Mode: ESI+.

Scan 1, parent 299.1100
strong (>30%): 299.110 [precursor]
medium (5-30%): 195.063 [C8H12NaO4+] 213.073 [C8H14NaO5+ loss of C4H6O2]
weak (<5%): 86.097 95.050 [C6H7O+] 127.037 [C4H8NaO3+] 217.122 235.132 253.142 263.126
Likely formula C12H20O7 ([M+Na]+, ion C12H20NaO7+). Confidence 0.96. RT 297 s.
Chance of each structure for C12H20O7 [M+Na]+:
3R-[3R-(3R-Hydroxybutyryloxy)-butyryloxy)buteric acid, CC(O)CC(=O)OC(C)CC(=O)OC(C)CC(=O)O (0.49)
other (0.51)

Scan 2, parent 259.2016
strong (>30%): 86.097 [C5H12N+] 146.118 [C7H16NO2+]
medium (5-30%): 259.203 [precursor]
Likely formula C13H26N2O3 ([M+H]+, ion C13H27N2O3+). Likely class: Carboxylic acids and derivatives. Confidence 0.96. RT 297 s.
Chance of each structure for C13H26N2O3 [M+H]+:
Leu-leu-ome, COC(=O)C(CC(C)C)NC(=O)C(N)CC(C)C (0.23)
other (0.77)

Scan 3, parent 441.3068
strong (>30%): 86.097 [C5H12N+] 169.134 [C9H17N2O+] 183.149 [C10H19N2O+] 185.165 [C10H21N2O+] 197.129 [C10H17N2O2+] 211.144 [C11H19N2O2+] 213.160 [C11H21N2O2+] 229.155 [C11H21N2O3+]
medium (5-30%): 116.071 [C5H10NO2+] 120.081 [C8H10N+]
Likely formula C22H40N4O5 ([M+H]+, ion C22H41N4O5+). Confidence 0.98. RT 300 s.

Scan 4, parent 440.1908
strong (>30%): 86.097 120.081 341.138 [C20H21O5+ loss of CH9NO4] 359.149 [C20H23O6+ loss of CH7NO3] 387.140 405.155 [C21H25O8+ loss of H2O + NH3] 423.167 [C21H27O9+ loss of NH3]
medium (5-30%): 84.082 313.144 [C19H21O4+] 369.133 [C21H21O6+ loss of H9NO3]
Composition C21H30NO9+; not identified further. Confidence 0.99. RT 302 s.

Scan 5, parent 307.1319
strong (>30%): 125.096 [C8H13O+] 182.118 [C10H16NO2+]
medium (5-30%): 97.102 [C7H13+] 154.123 [C9H16NO+]
Likely formula C12H22N2O5S ([M+H]+, ion C12H23N2O5S+). Likely class: Carboxylic acids and derivatives. Confidence 0.98. RT 305 s.
Chance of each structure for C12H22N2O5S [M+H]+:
CCCCCC=CC(=O)NCC(=O)NCCS(=O)(=O)O (in silico) (0.18)
other (0.82)

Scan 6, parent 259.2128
strong (>30%): 114.067 [C4H8N3O+] 168.138 [C10H18NO+ loss of C2H9N3O] 200.164 [C11H22NO2+ loss of CH5N3] 210.160 [C11H20N3O+ loss of CH7NO] 259.213 [precursor]
medium (5-30%): 84.045 [C4H6NO+] 86.097 [C5H12N+] 114.128 [C7H16N+] 146.118 [C7H16NO2+] 242.186 [C12H24N3O2+ loss of NH3]
Likely formula C12H26N4O2 ([M+H]+, ion C12H27N4O2+). Likely class: Carboxylic acids and derivatives. Confidence 0.84. RT 306 s.

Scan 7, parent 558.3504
strong (>30%): 86.097 [C5H12N+] 171.149 [C9H19N2O+] 199.144 [C10H19N2O2+] 201.123 [C9H17N2O3+] 229.118 [C10H17N2O4+] 314.171 [C14H24N3O5+]
medium (5-30%): 120.081 [C8H10N+] 132.102 [C6H14NO2+] 399.260 [C19H35N4O5+] 427.255 [C20H35N4O6+]
Likely formula C26H47N5O8 ([M+H]+, ion C26H48N5O8+). Confidence 0.98. RT 308 s.

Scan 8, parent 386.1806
strong (>30%): 86.097 287.128 [C17H19O4+ loss of CH9NO4] 305.138 [C17H21O5+ loss of CH7NO3] 323.149 [C17H23O6+ loss of CH5NO2] 333.133 [C18H21O6+ loss of 2 H2O + NH3] 351.144 [C18H23O7+ loss of H2O + NH3] 363.090 369.155 [C18H25O8+ loss of NH3]
medium (5-30%): 259.132 [C16H19O3+] 315.123 [C18H19O5+ loss of H9NO3]
Composition C18H28NO8+; not identified further. Confidence 1.00. RT 308 s.

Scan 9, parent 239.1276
strong (>30%): 85.029 133.101 [C10H13+] 137.096 [C9H13O+] 161.096 [C11H13O+ loss of C2H6O3] 175.112 [C12H15O+ loss of CH2O2 + H2O] 179.107 [C11H15O2+ loss of C2H4O2] 193.122 [C12H17O2+ loss of CH2O2] 203.106 [C13H15O2+ loss of 2 H2O] 221.117 [C13H17O3+ loss of H2O] 239.127 [precursor]
Level 3: related to the [M+H-H2O]+ ion of artemisinin, CC1CCC2C(C)C(=O)OC3OC4(C)CCC1C32OO4, with -C2H2 (-26.0157 Da). (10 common, 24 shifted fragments) Ion formula C13H19O4+. The formula is firmer than the structure. RT 308 s.

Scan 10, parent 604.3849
strong (>30%): 87.045 [C4H7O2+] 177.127 [C12H17O+] 207.102 [C12H15O3+] 263.164 [C16H23O3+]
medium (5-30%): 86.097 120.081 121.065 [C8H9O+] 129.102 163.075 [C10H11O2+] 219.137
Composition C34H54NO8+; not identified further. Likely class: Benzene and substituted derivatives. Confidence 0.98. RT 309 s.

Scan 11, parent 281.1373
strong (>30%): 281.136 [precursor]
medium (5-30%): 167.106 175.111 [C12H15O+] 189.128 [C13H17O+ loss of C2H4O4] 217.123 [C14H17O2+ loss of CH2O2 + H2O] 221.116 235.132 [C14H19O3+ loss of CH2O2] 245.117 [C15H17O3+ loss of 2 H2O] 263.127 [C15H19O4+ loss of H2O] 264.060
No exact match. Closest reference: parthenolide, C=C1C(=O)OC2C1CCC(C)=CCCC1(C)OC21 ([M+H]+ 249.1485), shifted by +31.9898 (+O2). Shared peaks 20, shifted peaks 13. Likely C15H20O5, observed as [M+H]+. Treat the relationship as a lead only. RT 310 s.

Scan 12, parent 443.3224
strong (>30%): 86.097 [C5H12N+] 171.149 [C9H19N2O+] 185.165 [C10H21N2O+] 213.160 [C11H21N2O2+]
medium (5-30%): 120.081 [C8H10N+] 136.076 [C8H10NO+] 199.144 [C10H19N2O2+] 231.170 [C11H23N2O3+] 245.186 [C12H25N2O3+] 312.228 [C16H30N3O3+]
Likely formula C22H42N4O5 ([M+H]+, ion C22H43N4O5+). Confidence 0.97. RT 313 s.

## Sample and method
Source given for the study: environmental samples
Acquired on: Q Exactive
This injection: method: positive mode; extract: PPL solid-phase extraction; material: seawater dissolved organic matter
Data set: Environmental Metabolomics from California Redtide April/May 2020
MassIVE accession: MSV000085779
